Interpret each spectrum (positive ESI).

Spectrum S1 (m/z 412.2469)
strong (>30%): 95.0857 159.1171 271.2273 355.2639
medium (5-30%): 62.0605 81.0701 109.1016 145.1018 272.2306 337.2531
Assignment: Lipid: LPE 13:0 (C18H38NO7P, [M+H]+). It comes off at 4.6 min.
Assigned peaks: 271.2273 C16H31O3+; 159.1171 C12H15+; 145.1018 C11H13+; 109.1016 C8H13+; 95.0857 C7H11+; 81.0701 C6H9+; 62.0605 C2H8NO+

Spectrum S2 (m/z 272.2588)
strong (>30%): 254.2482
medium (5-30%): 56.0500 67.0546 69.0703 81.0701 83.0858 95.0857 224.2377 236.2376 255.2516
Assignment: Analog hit: SPB 17:1;O2 | [M+H]+ | delta -14.0157 | -CH2. Likely C16H33NO2, observed as [M+H]+. Suggests one CH2 fewer (demethylated form or lower homolog). Treat the relationship as a lead only. It comes off at 4.6 min.
Assigned peaks: 254.2482 C16H32NO+; 236.2376 C16H30N+; 224.2377 C15H30N+; 95.0857 C7H11+; 83.0858 C6H11+; 81.0701 C6H9+; 69.0703 C5H9+; 67.0546 C5H7+; 56.0500 C3H6N+

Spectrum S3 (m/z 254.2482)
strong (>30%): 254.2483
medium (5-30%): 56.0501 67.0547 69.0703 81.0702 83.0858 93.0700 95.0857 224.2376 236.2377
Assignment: Ion formula C16H32NO+; adduct and structure open. It comes off at 4.6 min.
Assigned peaks: 254.2483 precursor; 236.2377 C16H30N+; 224.2376 C15H30N+; 95.0857 C7H11+; 93.0700 C7H9+; 83.0858 C6H11+; 81.0702 C6H9+; 69.0703 C5H9+; 67.0547 C5H7+; 56.0501 C3H6N+

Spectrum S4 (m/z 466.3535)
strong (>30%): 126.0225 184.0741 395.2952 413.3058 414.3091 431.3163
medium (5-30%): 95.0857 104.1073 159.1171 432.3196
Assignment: The ion is best explained as C27H48NO5+. It comes off at 4.6 min.
Assigned peaks: 431.3163 C27H43O4+; 413.3058 C27H41O3+; 395.2952 C27H39O2+; 184.0741 C9H12O4+•; 159.1171 C12H15+; 104.1073 C5H14NO+; 95.0857 C7H11+

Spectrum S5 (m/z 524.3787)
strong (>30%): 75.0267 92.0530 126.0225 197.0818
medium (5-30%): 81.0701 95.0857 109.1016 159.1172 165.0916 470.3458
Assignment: Best formula C30H53NO4S as [M+H]+; not identified further. It comes off at 4.6 min.
Assigned peaks: 470.3458 C30H48NOS+; 197.0818 C10H13O4+; 165.0916 C10H13O2+; 159.1172 C12H15+; 126.0225 C2H8NO3S+; 109.1016 C8H13+; 95.0857 C7H11+; 92.0530 C3H10NS+; 81.0701 C6H9+; 75.0267 C3H7S+

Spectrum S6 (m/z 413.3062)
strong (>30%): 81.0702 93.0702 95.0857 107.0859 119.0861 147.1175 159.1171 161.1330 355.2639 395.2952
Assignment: Ion formula C27H41O3+; adduct and structure open. Likely class: Steroids and steroid derivatives. It comes off at 4.6 min.
Assigned peaks: 395.2952 C27H39O2+; 355.2639 C24H35O2+; 161.1330 C12H17+; 159.1171 C12H15+; 147.1175 C11H15+; 119.0861 C9H11+; 107.0859 C8H11+; 95.0857 C7H11+; 93.0702 C7H9+; 81.0702 C6H9+

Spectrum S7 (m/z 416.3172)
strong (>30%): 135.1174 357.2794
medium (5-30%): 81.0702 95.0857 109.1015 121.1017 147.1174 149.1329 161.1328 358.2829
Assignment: Ion formula C26H42NO3+; adduct and structure open. Likely class: Steroids and steroid derivatives. It comes off at 4.7 min.
Assigned peaks: 357.2794 C24H37O2+; 161.1328 C12H17+; 149.1329 C11H17+; 147.1174 C11H15+; 135.1174 C10H15+; 121.1017 C9H13+; 109.1015 C8H13+; 95.0857 C7H11+; 81.0702 C6H9+

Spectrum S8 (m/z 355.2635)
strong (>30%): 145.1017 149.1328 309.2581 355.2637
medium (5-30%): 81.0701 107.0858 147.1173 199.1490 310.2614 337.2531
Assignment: Ion formula C24H35O2+; adduct and structure open. Likely class: Steroids and steroid derivatives. May be an in-source fragment. It comes off at 4.7 min.
Assigned peaks: 355.2637 precursor; 337.2531 C24H33O+; 309.2581 C23H33+; 199.1490 C15H19+; 149.1328 C11H17+; 147.1173 C11H15+; 145.1017 C11H13+; 107.0858 C8H11+; 81.0701 C6H9+

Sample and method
Organism or sample type: Mus musculus
Instrument: Q-Exactive
Study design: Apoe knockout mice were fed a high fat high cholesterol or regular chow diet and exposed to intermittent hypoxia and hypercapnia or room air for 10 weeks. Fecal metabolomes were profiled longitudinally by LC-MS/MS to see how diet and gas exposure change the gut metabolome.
Genotype: Apoe knockout
Material: feces
Dataset: ApoEKO IHC mousegut
